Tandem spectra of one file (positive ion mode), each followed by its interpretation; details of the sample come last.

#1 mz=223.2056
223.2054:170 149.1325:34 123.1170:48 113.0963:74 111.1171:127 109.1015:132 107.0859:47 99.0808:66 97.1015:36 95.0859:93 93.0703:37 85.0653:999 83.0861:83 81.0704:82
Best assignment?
Composition C15H27O+; not identified further. Confidence 1.00. RT = 11.1 min.
Peaks:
m/z 81.0704 C6H9+
m/z 83.0861 C6H11+
m/z 85.0653 C5H9O+
m/z 95.0859 C7H11+
m/z 99.0808 C6H11O+
m/z 107.0859 C8H11+
m/z 109.1015 C8H13+
m/z 111.1171 C8H15+
m/z 113.0963 C7H13O+
m/z 123.1170 C9H15+
m/z 223.2054 C15H27O+ (precursor)

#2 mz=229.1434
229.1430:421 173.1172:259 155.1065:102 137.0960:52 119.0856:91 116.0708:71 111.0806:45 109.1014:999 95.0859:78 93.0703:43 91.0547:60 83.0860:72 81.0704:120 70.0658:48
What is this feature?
Ion C12H21O4+, likely [M+H]+ of C12H20O4; structure open. Confidence 0.91. RT = 10.9 min.
Peaks:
m/z 81.0704 C6H9+
m/z 83.0860 C6H11+
m/z 91.0547 C7H7+
m/z 93.0703 C7H9+
m/z 95.0859 C7H11+
m/z 109.1014 C8H13+
m/z 111.0806 C7H11O+
m/z 119.0856 C9H11+
m/z 137.0960 C9H13O+ (loss of C3H8O3)
m/z 155.1065 C9H15O2+ (loss of C3H6O2)
m/z 173.1172 C9H17O3+ (loss of C3H4O)
m/z 229.1430 C12H21O4+ (precursor)

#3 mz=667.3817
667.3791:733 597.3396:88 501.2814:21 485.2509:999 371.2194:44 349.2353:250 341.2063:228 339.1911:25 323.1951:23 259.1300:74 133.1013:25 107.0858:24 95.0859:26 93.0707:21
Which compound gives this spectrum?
Ion C37H56NaO9+, likely [M+Na]+ of C37H56O9; structure open. Confidence 0.93. RT = 12.2 min.
Peaks:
m/z 259.1300 C14H20NaO3+
m/z 349.2353 C19H34NaO4+
m/z 371.2194 C21H32NaO4+
m/z 485.2509 C26H38NaO7+
m/z 597.3396 C33H50NaO8+ (loss of C4H6O)
m/z 667.3791 C37H56NaO9+ (precursor)

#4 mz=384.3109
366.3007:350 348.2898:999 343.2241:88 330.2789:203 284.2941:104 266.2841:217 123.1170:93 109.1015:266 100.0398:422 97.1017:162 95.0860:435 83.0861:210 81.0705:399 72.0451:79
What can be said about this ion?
Composition C22H42NO4+; not identified further. Confidence 0.99. RT = 12.2 min.
Peaks:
m/z 72.0451 C3H6NO+
m/z 81.0705 C6H9+
m/z 83.0861 C6H11+
m/z 95.0860 C7H11+
m/z 97.1017 C7H13+
m/z 100.0398 C4H6NO2+
m/z 109.1015 C8H13+
m/z 123.1170 C9H15+
m/z 266.2841 C18H36N+
m/z 330.2789 C22H36NO+ (loss of 3 H2O)
m/z 348.2898 C22H38NO2+ (loss of 2 H2O)
m/z 366.3007 C22H40NO3+ (loss of H2O)

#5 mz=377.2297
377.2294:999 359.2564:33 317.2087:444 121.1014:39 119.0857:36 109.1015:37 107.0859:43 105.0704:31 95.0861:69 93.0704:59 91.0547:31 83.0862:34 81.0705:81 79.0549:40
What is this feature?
Ion C20H34NaO5+, likely [M+Na]+ of C20H34O5; structure open. Confidence 0.98. RT = 12.3 min.
Peaks:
m/z 79.0549 C6H7+
m/z 81.0705 C6H9+
m/z 83.0862 C6H11+
m/z 91.0547 C7H7+
m/z 93.0704 C7H9+
m/z 95.0861 C7H11+
m/z 105.0704 C8H9+
m/z 107.0859 C8H11+
m/z 109.1015 C8H13+
m/z 119.0857 C9H11+
m/z 121.1014 C9H13+
m/z 317.2087 C18H30NaO3+ (loss of C2H4O2)
m/z 377.2294 C20H34NaO5+ (precursor)

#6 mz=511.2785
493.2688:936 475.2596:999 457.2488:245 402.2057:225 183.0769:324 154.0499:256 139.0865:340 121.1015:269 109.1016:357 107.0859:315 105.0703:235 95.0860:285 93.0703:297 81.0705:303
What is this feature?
Ion C29H39N2O6+, likely [M+H]+ of C29H38N2O6; structure open. Confidence 0.97. RT = 11.9 min.
Peaks:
m/z 81.0705 C6H9+
m/z 93.0703 C7H9+
m/z 95.0860 C7H11+
m/z 105.0703 C8H9+
m/z 107.0859 C8H11+
m/z 109.1016 C8H13+
m/z 121.1015 C9H13+
m/z 139.0865 C7H11N2O+
m/z 154.0499 C7H8NO3+
m/z 183.0769 C8H11N2O3+
m/z 402.2057 C26H28NO3+
m/z 457.2488 C29H33N2O3+ (loss of 3 H2O)
m/z 475.2596 C29H35N2O4+ (loss of 2 H2O)
m/z 493.2688 C29H37N2O5+ (loss of H2O)

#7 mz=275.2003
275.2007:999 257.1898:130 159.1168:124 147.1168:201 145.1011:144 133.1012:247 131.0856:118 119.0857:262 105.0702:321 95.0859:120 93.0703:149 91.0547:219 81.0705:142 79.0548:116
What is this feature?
Composition C18H27O2+; not identified further. Confidence 1.00. RT = 10.8 min.
Peaks:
m/z 79.0548 C6H7+
m/z 81.0705 C6H9+
m/z 91.0547 C7H7+
m/z 93.0703 C7H9+
m/z 95.0859 C7H11+
m/z 105.0702 C8H9+
m/z 119.0857 C9H11+
m/z 131.0856 C10H11+
m/z 133.1012 C10H13+
m/z 145.1011 C11H13+
m/z 147.1168 C11H15+
m/z 159.1168 C12H15+
m/z 257.1898 C18H25O+ (loss of H2O)
m/z 275.2007 C18H27O2+ (precursor)

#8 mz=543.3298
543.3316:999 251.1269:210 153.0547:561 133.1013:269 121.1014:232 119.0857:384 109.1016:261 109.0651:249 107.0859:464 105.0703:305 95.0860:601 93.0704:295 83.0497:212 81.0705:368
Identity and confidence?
Ion C32H47O7+, likely [M+H]+ of C32H46O7; structure open. Confidence 0.76. RT = 12.4 min.
Peaks:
m/z 81.0705 C6H9+
m/z 83.0497 C5H7O+
m/z 93.0704 C7H9+
m/z 95.0860 C7H11+
m/z 105.0703 C8H9+
m/z 107.0859 C8H11+
m/z 109.0651 C7H9O+
m/z 109.1016 C8H13+
m/z 119.0857 C9H11+
m/z 121.1014 C9H13+
m/z 133.1013 C10H13+
m/z 153.0547 C8H9O3+
m/z 543.3316 C32H47O7+ (precursor)

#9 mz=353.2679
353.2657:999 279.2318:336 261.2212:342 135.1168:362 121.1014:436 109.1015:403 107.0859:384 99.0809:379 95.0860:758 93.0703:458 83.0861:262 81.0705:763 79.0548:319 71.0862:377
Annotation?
Level 3: C21H36O4 | [M+H]+ | MG 18:3 or isomer. Double-bond position and branching are not determined. RT = 12.3 min.
Peaks:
m/z 79.0548 C6H7+
m/z 81.0705 C6H9+
m/z 83.0861 C6H11+
m/z 93.0703 C7H9+
m/z 95.0860 C7H11+
m/z 99.0809 C6H11O+
m/z 107.0859 C8H11+
m/z 109.1015 C8H13+
m/z 121.1014 C9H13+
m/z 135.1168 C10H15+
m/z 261.2212 C18H29O+ (loss of C3H8O3)
m/z 353.2657 C21H37O4+ (precursor)

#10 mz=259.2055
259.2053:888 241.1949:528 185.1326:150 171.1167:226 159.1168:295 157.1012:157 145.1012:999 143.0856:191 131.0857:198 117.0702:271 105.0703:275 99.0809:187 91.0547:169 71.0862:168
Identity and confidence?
The ion is best explained as C18H27O+. RT = 11.0 min.
Peaks:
m/z 71.0862 C5H11+
m/z 91.0547 C7H7+
m/z 99.0809 C6H11O+
m/z 105.0703 C8H9+
m/z 117.0702 C9H9+
m/z 131.0857 C10H11+
m/z 143.0856 C11H11+
m/z 145.1012 C11H13+
m/z 157.1012 C12H13+
m/z 159.1168 C12H15+
m/z 171.1167 C13H15+ (loss of C5H12O)
m/z 185.1326 C14H17+ (loss of C4H10O)
m/z 241.1949 C18H25+ (loss of H2O)
m/z 259.2053 C18H27O+ (precursor)

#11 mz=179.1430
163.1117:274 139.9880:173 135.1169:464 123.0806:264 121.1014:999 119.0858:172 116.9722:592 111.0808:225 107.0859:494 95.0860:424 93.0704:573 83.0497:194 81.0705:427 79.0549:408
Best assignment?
Composition C12H19O+; not identified further. Confidence 1.00. RT = 11.1 min.
Peaks:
m/z 79.0549 C6H7+
m/z 81.0705 C6H9+ (loss of C6H10O)
m/z 83.0497 C5H7O+ (loss of C7H12)
m/z 93.0704 C7H9+ (loss of C5H10O)
m/z 95.0860 C7H11+ (loss of C5H8O)
m/z 107.0859 C8H11+ (loss of C4H8O)
m/z 111.0808 C7H11O+ (loss of C5H8)
m/z 119.0858 C9H11+ (loss of C3H8O)
m/z 121.1014 C9H13+ (loss of C3H6O)
m/z 123.0806 C8H11O+ (loss of C4H8)
m/z 135.1169 C10H15+ (loss of C2H4O)
m/z 163.1117 C11H15O+ (loss of CH4)

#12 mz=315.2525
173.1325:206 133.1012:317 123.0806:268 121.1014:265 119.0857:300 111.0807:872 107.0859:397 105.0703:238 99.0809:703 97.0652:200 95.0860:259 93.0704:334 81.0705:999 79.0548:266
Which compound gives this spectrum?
Ion C18H35O4+, likely [M+H]+ of C18H34O4; structure open. Confidence 0.84. RT = 12.2 min.
Peaks:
m/z 79.0548 C6H7+
m/z 81.0705 C6H9+
m/z 93.0704 C7H9+
m/z 95.0860 C7H11+
m/z 97.0652 C6H9O+
m/z 99.0809 C6H11O+
m/z 105.0703 C8H9+
m/z 107.0859 C8H11+
m/z 111.0807 C7H11O+
m/z 119.0857 C9H11+
m/z 121.1014 C9H13+
m/z 123.0806 C8H11O+
m/z 133.1012 C10H13+
m/z 173.1325 C13H17+

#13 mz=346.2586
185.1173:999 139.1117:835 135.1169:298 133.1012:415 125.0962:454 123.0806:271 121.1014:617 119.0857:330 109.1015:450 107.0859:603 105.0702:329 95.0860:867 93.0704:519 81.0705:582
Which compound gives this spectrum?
Ion C18H36NO5+, likely [M+NH4]+ of C18H32O5; structure open. Confidence 0.92. RT = 10.9 min.
Peaks:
m/z 81.0705 C6H9+
m/z 93.0704 C7H9+
m/z 95.0860 C7H11+
m/z 105.0702 C8H9+
m/z 107.0859 C8H11+
m/z 109.1015 C8H13+
m/z 119.0857 C9H11+
m/z 121.1014 C9H13+
m/z 123.0806 C8H11O+
m/z 125.0962 C8H13O+
m/z 133.1012 C10H13+
m/z 135.1169 C10H15+
m/z 139.1117 C9H15O+
m/z 185.1173 C10H17O3+

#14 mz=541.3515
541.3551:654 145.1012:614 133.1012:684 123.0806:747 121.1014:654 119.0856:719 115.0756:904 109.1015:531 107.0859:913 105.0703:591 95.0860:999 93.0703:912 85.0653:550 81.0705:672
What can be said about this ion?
Ion C33H49O6+, likely [M+H]+ of C33H48O6; structure open. Confidence 0.73. RT = 12.2 min.
Possible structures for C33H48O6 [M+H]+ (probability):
Leptomycin, CCC(C=CC1OC(=O)C=CC1C)=CC(C)CC=CC(C)=CC(C)C(=O)C(C)C(O)C(C)CC(C)=CC(=O)O: 19%
something else: 81%
Peaks:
m/z 81.0705 C6H9+
m/z 85.0653 C5H9O+
m/z 93.0703 C7H9+
m/z 95.0860 C7H11+
m/z 105.0703 C8H9+
m/z 107.0859 C8H11+
m/z 109.1015 C8H13+
m/z 115.0756 C6H11O2+
m/z 119.0856 C9H11+
m/z 121.1014 C9H13+
m/z 123.0806 C8H11O+
m/z 133.1012 C10H13+
m/z 145.1012 C11H13+
m/z 541.3551 C33H49O6+ (precursor)

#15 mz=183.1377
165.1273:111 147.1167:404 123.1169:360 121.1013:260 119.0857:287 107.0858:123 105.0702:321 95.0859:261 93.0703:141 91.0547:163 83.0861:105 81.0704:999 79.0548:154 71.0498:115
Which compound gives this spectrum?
Composition C11H19O2+; not identified further. Confidence 1.00. RT = 11.2 min.
Peaks:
m/z 71.0498 C4H7O+
m/z 79.0548 C6H7+
m/z 81.0704 C6H9+
m/z 83.0861 C6H11+
m/z 91.0547 C7H7+ (loss of C4H12O2)
m/z 93.0703 C7H9+ (loss of C4H10O2)
m/z 95.0859 C7H11+ (loss of C4H8O2)
m/z 105.0702 C8H9+ (loss of C3H10O2)
m/z 107.0858 C8H11+ (loss of C3H8O2)
m/z 119.0857 C9H11+ (loss of C2H8O2)
m/z 121.1013 C9H13+ (loss of C2H6O2)
m/z 123.1169 C9H15+ (loss of C2H4O2)
m/z 147.1167 C11H15+ (loss of 2 H2O)
m/z 165.1273 C11H17O+ (loss of H2O)

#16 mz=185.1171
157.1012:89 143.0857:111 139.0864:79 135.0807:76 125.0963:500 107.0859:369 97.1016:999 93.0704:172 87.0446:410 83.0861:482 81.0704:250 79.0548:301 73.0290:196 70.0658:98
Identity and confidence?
Composition C10H17O3+; not identified further. Confidence 1.00. RT = 12.0 min.
Peaks:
m/z 73.0290 C3H5O2+
m/z 79.0548 C6H7+
m/z 81.0704 C6H9+
m/z 83.0861 C6H11+
m/z 87.0446 C4H7O2+ (loss of C6H10O)
m/z 93.0704 C7H9+ (loss of C3H8O3)
m/z 97.1016 C7H13+ (loss of C3H4O3)
m/z 107.0859 C8H11+ (loss of C2H6O3)
m/z 125.0963 C8H13O+ (loss of C2H4O2)
m/z 135.0807 C9H11O+ (loss of CH6O2)

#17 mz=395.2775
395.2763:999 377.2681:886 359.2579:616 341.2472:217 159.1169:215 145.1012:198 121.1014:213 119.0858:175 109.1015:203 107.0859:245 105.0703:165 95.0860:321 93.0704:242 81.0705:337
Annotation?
Level 3: related to the [M+H]+ ion of Protolichesterinic acid, C=C1C(=O)OC(CCCCCCCCCCCCC)C1C(=O)O, with +C4H6O (+70.0419 Da). (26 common, 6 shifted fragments) That gives C23H38O5 ([M+H]+). The link is tentative. RT = 11.9 min.
Peaks:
m/z 81.0705 C6H9+
m/z 93.0704 C7H9+
m/z 95.0860 C7H11+
m/z 105.0703 C8H9+
m/z 107.0859 C8H11+
m/z 109.1015 C8H13+
m/z 119.0858 C9H11+
m/z 121.1014 C9H13+
m/z 145.1012 C11H13+
m/z 159.1169 C12H15+
m/z 341.2472 C23H33O2+ (loss of 3 H2O)
m/z 359.2579 C23H35O3+ (loss of 2 H2O)
m/z 377.2681 C23H37O4+ (loss of H2O)
m/z 395.2763 C23H39O5+ (precursor)

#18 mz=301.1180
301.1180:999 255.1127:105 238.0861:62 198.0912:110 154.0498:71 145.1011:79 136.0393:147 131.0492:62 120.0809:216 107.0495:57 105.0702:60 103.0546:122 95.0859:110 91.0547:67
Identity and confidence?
Ion C16H17N2O4+, likely [M+H]+ of C16H16N2O4; structure open. Confidence 0.94. RT = 11.0 min.
Peaks:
m/z 91.0547 C7H7+
m/z 95.0859 C7H11+
m/z 103.0546 C8H7+
m/z 105.0702 C8H9+
m/z 107.0495 C7H7O+
m/z 120.0809 C8H10N+
m/z 131.0492 C9H7O+
m/z 136.0393 C7H6NO2+
m/z 145.1011 C11H13+
m/z 154.0498 C7H8NO3+
m/z 198.0912 C13H12NO+
m/z 238.0861 C15H12NO2+ (loss of CH5NO2)
m/z 255.1127 C15H15N2O2+ (loss of CH2O2)
m/z 301.1180 C16H17N2O4+ (precursor)

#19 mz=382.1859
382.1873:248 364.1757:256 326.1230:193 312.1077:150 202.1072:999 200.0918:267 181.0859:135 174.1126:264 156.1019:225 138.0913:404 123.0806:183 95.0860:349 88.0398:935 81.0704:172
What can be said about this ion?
Ion C19H28NO7+, likely [M+H]+ of C19H27NO7; structure open. Confidence 0.76. RT = 12.0 min.
Peaks:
m/z 81.0704 C6H9+
m/z 88.0398 C3H6NO2+
m/z 95.0860 C7H11+
m/z 123.0806 C8H11O+
m/z 138.0913 C8H12NO+
m/z 156.1019 C8H14NO2+
m/z 174.1126 C8H16NO3+
m/z 181.0859 C10H13O3+
m/z 200.0918 C9H14NO4+
m/z 202.1072 C9H16NO4+
m/z 312.1077 C14H18NO7+ (loss of C5H10)
m/z 326.1230 C15H20NO7+ (loss of C4H8)
m/z 364.1757 C19H26NO6+ (loss of H2O)
m/z 382.1873 C19H28NO7+ (precursor)

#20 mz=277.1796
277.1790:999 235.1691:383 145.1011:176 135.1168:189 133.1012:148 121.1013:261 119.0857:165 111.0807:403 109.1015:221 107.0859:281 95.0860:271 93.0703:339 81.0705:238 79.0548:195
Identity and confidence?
Composition C17H25O3+; not identified further. Confidence 0.99. RT = 10.8 min.
Peaks:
m/z 79.0548 C6H7+
m/z 81.0705 C6H9+
m/z 93.0703 C7H9+
m/z 95.0860 C7H11+
m/z 107.0859 C8H11+
m/z 109.1015 C8H13+
m/z 111.0807 C7H11O+
m/z 119.0857 C9H11+
m/z 121.1013 C9H13+
m/z 133.1012 C10H13+
m/z 135.1168 C10H15+
m/z 145.1011 C11H13+
m/z 235.1691 C15H23O2+ (loss of C2H2O)
m/z 277.1790 C17H25O3+ (precursor)

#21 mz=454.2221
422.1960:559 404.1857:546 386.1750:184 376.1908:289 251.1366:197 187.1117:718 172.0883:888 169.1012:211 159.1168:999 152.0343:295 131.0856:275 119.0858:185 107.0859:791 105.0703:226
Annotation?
Composition C26H32NO6+; not identified further. Confidence 0.94. RT = 10.8 min.
Peaks:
m/z 105.0703 C8H9+
m/z 107.0859 C8H11+
m/z 119.0858 C9H11+
m/z 131.0856 C10H11+
m/z 152.0343 C7H6NO3+
m/z 159.1168 C12H15+
m/z 169.1012 C13H13+
m/z 172.0883 C12H12O+•
m/z 187.1117 C13H15O+
m/z 376.1908 C24H26NO3+ (loss of C2H6O3)
m/z 386.1750 C25H24NO3+ (loss of CH8O3)
m/z 404.1857 C25H26NO4+ (loss of CH6O2)
m/z 422.1960 C25H28NO5+ (loss of CH4O)

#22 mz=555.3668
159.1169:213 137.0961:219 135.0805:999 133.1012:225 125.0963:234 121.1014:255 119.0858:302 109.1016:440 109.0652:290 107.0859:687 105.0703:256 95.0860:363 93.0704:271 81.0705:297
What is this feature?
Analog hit: Cucurbitacin IIb | CC(C)(O)CCC(=O)C(C)(O)C1C(O)CC2(C)C3CC=C4C(CC(O)C(O)C4(C)C)C3(C)C(=O)CC12C | [M+H-2H2O]+ | delta +70.0419 | +C4H6O. 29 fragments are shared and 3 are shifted. Ion formula C34H51O6+. The link is tentative. RT = 11.1 min.
Peaks:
m/z 81.0705 C6H9+
m/z 93.0704 C7H9+
m/z 95.0860 C7H11+
m/z 105.0703 C8H9+
m/z 107.0859 C8H11+
m/z 109.0652 C7H9O+
m/z 109.1016 C8H13+
m/z 119.0858 C9H11+
m/z 121.1014 C9H13+
m/z 125.0963 C8H13O+
m/z 133.1012 C10H13+
m/z 135.0805 C9H11O+
m/z 137.0961 C9H13O+
m/z 159.1169 C12H15+

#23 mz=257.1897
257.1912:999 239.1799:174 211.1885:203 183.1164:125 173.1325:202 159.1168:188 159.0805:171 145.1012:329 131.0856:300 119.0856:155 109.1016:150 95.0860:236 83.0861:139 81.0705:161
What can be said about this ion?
Composition C18H25O+; not identified further. Confidence 1.00. RT = 11.5 min.
Peaks:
m/z 81.0705 C6H9+
m/z 83.0861 C6H11+
m/z 95.0860 C7H11+
m/z 109.1016 C8H13+
m/z 119.0856 C9H11+
m/z 131.0856 C10H11+
m/z 145.1012 C11H13+
m/z 159.0805 C11H11O+ (loss of C7H14)
m/z 159.1168 C12H15+ (loss of C6H10O)
m/z 173.1325 C13H17+ (loss of C5H8O)
m/z 183.1164 C14H15+ (loss of C4H10O)
m/z 239.1799 C18H23+ (loss of H2O)
m/z 257.1912 C18H25O+ (precursor)

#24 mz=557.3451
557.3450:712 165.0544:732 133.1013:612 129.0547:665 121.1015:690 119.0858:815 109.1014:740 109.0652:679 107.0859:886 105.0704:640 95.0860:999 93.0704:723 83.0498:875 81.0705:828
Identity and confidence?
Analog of Enoxolone (CC1(C(=O)O)CCC2(C)CCC3(C)C(=C2C1)CC(=O)C1C2(C)CCC(O)C(C)(C)C2CCC13C); mass difference +86.0004, +C3H2O3. (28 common, 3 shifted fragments) So [M+H]+ of C33H48O7. The formula is firmer than the structure. RT = 12.4 min.
Peaks:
m/z 81.0705 C6H9+
m/z 83.0498 C5H7O+
m/z 93.0704 C7H9+
m/z 95.0860 C7H11+
m/z 105.0704 C8H9+
m/z 107.0859 C8H11+
m/z 109.0652 C7H9O+
m/z 109.1014 C8H13+
m/z 119.0858 C9H11+
m/z 121.1015 C9H13+
m/z 133.1013 C10H13+
m/z 165.0544 C9H9O3+
m/z 557.3450 C33H49O7+ (precursor)

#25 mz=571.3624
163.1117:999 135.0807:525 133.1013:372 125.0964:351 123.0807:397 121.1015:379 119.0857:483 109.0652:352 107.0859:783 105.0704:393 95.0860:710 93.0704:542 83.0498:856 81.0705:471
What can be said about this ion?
Ion C34H51O7+, likely [M+H]+ of C34H50O7; structure open. Confidence 0.99. RT = 11.0 min.
Possible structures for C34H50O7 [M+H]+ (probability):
carbenoxolone, CC1(C(=O)O)CCC2(C)CCC3(C)C(=CC(=O)C4C5(C)CCC(OC(=O)CCC(=O)O)C(C)(C)C5CCC43C)C2C1: 23%
something else: 77%
Peaks:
m/z 81.0705 C6H9+
m/z 83.0498 C5H7O+
m/z 93.0704 C7H9+
m/z 95.0860 C7H11+
m/z 105.0704 C8H9+
m/z 107.0859 C8H11+
m/z 109.0652 C7H9O+
m/z 119.0857 C9H11+
m/z 121.1015 C9H13+
m/z 123.0807 C8H11O+
m/z 125.0964 C8H13O+
m/z 133.1013 C10H13+
m/z 135.0807 C9H11O+
m/z 163.1117 C11H15O+

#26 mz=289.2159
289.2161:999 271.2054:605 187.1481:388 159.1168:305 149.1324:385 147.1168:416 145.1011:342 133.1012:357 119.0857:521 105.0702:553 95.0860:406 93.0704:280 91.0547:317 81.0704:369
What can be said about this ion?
Composition C19H29O2+; not identified further. Confidence 1.00. RT = 11.7 min.
Peaks:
m/z 81.0704 C6H9+
m/z 91.0547 C7H7+
m/z 93.0704 C7H9+
m/z 95.0860 C7H11+
m/z 105.0702 C8H9+
m/z 119.0857 C9H11+
m/z 133.1012 C10H13+
m/z 145.1011 C11H13+
m/z 147.1168 C11H15+
m/z 149.1324 C11H17+
m/z 159.1168 C12H15+
m/z 187.1481 C14H19+
m/z 271.2054 C19H27O+ (loss of H2O)
m/z 289.2161 C19H29O2+ (precursor)

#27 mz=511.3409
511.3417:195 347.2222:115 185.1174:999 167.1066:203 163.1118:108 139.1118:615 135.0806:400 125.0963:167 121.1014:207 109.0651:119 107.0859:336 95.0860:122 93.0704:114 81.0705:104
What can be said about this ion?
Composition C32H47O5+; not identified further. Confidence 1.00. RT = 11.2 min.
Peaks:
m/z 81.0705 C6H9+
m/z 93.0704 C7H9+
m/z 95.0860 C7H11+
m/z 107.0859 C8H11+
m/z 109.0651 C7H9O+
m/z 121.1014 C9H13+
m/z 125.0963 C8H13O+
m/z 135.0806 C9H11O+
m/z 139.1118 C9H15O+
m/z 163.1118 C11H15O+
m/z 167.1066 C10H15O2+
m/z 185.1174 C10H17O3+
m/z 347.2222 C21H31O4+
m/z 511.3417 C32H47O5+ (precursor)

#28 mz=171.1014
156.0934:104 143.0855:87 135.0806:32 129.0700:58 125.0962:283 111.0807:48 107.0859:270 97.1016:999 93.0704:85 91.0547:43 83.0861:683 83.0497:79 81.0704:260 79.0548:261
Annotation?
Composition C9H15O3+; not identified further. Confidence 1.00. RT = 11.0 min.
Peaks:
m/z 79.0548 C6H7+ (loss of C3H8O3)
m/z 81.0704 C6H9+ (loss of C3H6O3)
m/z 83.0497 C5H7O+ (loss of C4H8O2)
m/z 83.0861 C6H11+ (loss of C3H4O3)
m/z 91.0547 C7H7+ (loss of C2H8O3)
m/z 93.0704 C7H9+ (loss of C2H6O3)
m/z 97.1016 C7H13+ (loss of C2H2O3)
m/z 107.0859 C8H11+ (loss of CH2O2 + H2O)
m/z 111.0807 C7H11O+ (loss of C2H4O2)
m/z 125.0962 C8H13O+ (loss of CH2O2)

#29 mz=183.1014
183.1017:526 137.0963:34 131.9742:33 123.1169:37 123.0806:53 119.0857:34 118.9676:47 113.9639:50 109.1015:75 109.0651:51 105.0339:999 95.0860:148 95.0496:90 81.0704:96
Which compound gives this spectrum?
Ion C10H15O3+, likely [M+H]+ of C10H14O3; structure open. Confidence 0.83. RT = 11.4 min.
Peaks:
m/z 81.0704 C6H9+
m/z 95.0496 C6H7O+ (loss of C4H8O2)
m/z 95.0860 C7H11+ (loss of C3H4O3)
m/z 105.0339 C7H5O+ (loss of C3H10O2)
m/z 109.0651 C7H9O+ (loss of C3H6O2)
m/z 109.1015 C8H13+ (loss of C2H2O3)
m/z 123.0806 C8H11O+ (loss of C2H4O2)
m/z 183.1017 C10H15O3+ (precursor)

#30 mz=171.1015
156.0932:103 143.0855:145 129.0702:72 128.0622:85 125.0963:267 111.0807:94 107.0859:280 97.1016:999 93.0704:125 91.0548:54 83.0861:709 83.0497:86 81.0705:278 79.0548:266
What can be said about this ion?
Composition C9H15O3+; not identified further. Confidence 1.00. RT = 12.0 min.
Peaks:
m/z 79.0548 C6H7+ (loss of C3H8O3)
m/z 81.0705 C6H9+ (loss of C3H6O3)
m/z 83.0497 C5H7O+ (loss of C4H8O2)
m/z 83.0861 C6H11+ (loss of C3H4O3)
m/z 91.0548 C7H7+ (loss of C2H8O3)
m/z 93.0704 C7H9+ (loss of C2H6O3)
m/z 97.1016 C7H13+ (loss of C2H2O3)
m/z 107.0859 C8H11+ (loss of CH2O2 + H2O)
m/z 111.0807 C7H11O+ (loss of C2H4O2)
m/z 125.0963 C8H13O+ (loss of CH2O2)

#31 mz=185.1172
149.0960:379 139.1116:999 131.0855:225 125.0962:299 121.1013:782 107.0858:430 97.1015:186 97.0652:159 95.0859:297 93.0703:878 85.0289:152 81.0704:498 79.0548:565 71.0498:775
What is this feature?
Composition C10H17O3+; not identified further. Confidence 1.00. RT = 11.1 min.
Peaks:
m/z 71.0498 C4H7O+
m/z 79.0548 C6H7+
m/z 81.0704 C6H9+
m/z 85.0289 C4H5O2+
m/z 93.0703 C7H9+ (loss of C3H8O3)
m/z 95.0859 C7H11+ (loss of C3H6O3)
m/z 97.0652 C6H9O+ (loss of C4H8O2)
m/z 97.1015 C7H13+ (loss of C3H4O3)
m/z 107.0858 C8H11+ (loss of C2H6O3)
m/z 121.1013 C9H13+ (loss of CH2O2 + H2O)
m/z 125.0962 C8H13O+ (loss of C2H4O2)
m/z 131.0855 C10H11+ (loss of 3 H2O)
m/z 139.1116 C9H15O+ (loss of CH2O2)
m/z 149.0960 C10H13O+ (loss of 2 H2O)

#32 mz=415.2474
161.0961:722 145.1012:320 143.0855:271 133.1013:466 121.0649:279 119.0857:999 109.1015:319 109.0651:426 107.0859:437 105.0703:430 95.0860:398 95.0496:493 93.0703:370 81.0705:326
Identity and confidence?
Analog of Atranone B (COC1=C(C(C)C)C2CC=C(C)C3OC(C)(O)C4C(=O)OC(=C(C)CCC2(C)OC1=O)C34); mass difference -31.9898, -O2. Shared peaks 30, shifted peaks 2. Likely C25H34O5, observed as [M+H]+. The scaffold is a hypothesis. RT = 12.1 min.
Peaks:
m/z 81.0705 C6H9+
m/z 93.0703 C7H9+
m/z 95.0496 C6H7O+
m/z 95.0860 C7H11+
m/z 105.0703 C8H9+
m/z 107.0859 C8H11+
m/z 109.0651 C7H9O+
m/z 109.1015 C8H13+
m/z 119.0857 C9H11+
m/z 121.0649 C8H9O+
m/z 133.1013 C10H13+
m/z 143.0855 C11H11+
m/z 145.1012 C11H13+
m/z 161.0961 C11H13O+

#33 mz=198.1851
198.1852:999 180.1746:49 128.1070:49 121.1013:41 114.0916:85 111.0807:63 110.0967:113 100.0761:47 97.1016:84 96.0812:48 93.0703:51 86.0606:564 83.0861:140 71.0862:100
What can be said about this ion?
Ion C12H24NO+, likely [M+H]+ of C12H23NO; structure open. Confidence 0.99. RT = 11.6 min.
Peaks:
m/z 71.0862 C5H11+
m/z 83.0861 C6H11+
m/z 86.0606 C4H8NO+
m/z 93.0703 C7H9+
m/z 96.0812 C6H10N+
m/z 97.1016 C7H13+
m/z 100.0761 C5H10NO+ (loss of C7H14)
m/z 110.0967 C7H12N+ (loss of C5H12O)
m/z 111.0807 C7H11O+ (loss of C5H13N)
m/z 114.0916 C6H12NO+ (loss of C6H12)
m/z 121.1013 C9H13+ (loss of C3H11NO)
m/z 128.1070 C7H14NO+ (loss of C5H10)
m/z 180.1746 C12H22N+ (loss of H2O)
m/z 198.1852 C12H24NO+ (precursor)

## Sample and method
Organism or sample type: Streptomyces clavuligerus
Run details: strain: ATCC 27064
Dataset: Streptomyces clavuligerus Lab
MassIVE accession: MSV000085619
